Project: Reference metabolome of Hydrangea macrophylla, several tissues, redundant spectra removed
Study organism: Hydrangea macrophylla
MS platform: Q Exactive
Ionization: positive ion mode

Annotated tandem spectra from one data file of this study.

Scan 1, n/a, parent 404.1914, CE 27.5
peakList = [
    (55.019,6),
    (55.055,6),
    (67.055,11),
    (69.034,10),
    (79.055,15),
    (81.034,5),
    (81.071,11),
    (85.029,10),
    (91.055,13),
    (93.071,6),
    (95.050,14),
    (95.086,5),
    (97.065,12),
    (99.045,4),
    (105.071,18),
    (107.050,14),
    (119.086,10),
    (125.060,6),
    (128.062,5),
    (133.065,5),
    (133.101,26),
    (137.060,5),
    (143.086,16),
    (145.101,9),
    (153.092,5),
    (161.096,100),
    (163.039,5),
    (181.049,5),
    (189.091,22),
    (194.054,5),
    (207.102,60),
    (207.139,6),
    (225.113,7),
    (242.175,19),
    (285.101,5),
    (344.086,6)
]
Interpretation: Fragments: 207.102 C12H15O3+, 161.096 C11H13O+, 133.101 C10H13+. C18H30NO9+; most likely C18H26O9 as [M+NH4]+. No structure assigned. (p = 1.00)

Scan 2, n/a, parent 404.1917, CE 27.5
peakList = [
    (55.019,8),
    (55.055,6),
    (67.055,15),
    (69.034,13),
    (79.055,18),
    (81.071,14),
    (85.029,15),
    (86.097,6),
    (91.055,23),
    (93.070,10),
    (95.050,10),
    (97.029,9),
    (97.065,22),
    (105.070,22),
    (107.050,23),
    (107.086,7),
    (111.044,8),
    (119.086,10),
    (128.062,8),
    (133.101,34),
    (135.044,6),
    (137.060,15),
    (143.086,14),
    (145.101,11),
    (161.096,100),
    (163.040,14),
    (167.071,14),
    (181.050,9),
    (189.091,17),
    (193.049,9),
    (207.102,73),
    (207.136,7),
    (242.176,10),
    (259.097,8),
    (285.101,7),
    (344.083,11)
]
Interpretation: C18H30NO9+; most likely C18H26O9 as [M+NH4]+. No structure assigned. (p = 0.99)

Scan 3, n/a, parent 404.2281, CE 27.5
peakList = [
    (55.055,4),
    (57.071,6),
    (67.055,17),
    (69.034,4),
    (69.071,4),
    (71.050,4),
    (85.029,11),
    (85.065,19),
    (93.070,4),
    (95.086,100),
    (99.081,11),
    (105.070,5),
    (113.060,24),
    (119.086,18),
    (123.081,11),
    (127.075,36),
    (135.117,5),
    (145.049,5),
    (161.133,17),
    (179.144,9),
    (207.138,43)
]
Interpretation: Peaks explained: 207.138 C13H19O2+, 95.086 C7H11+. C19H34NO8+; most likely C19H30O8 as [M+NH4]+. No structure assigned. (p = 0.99)
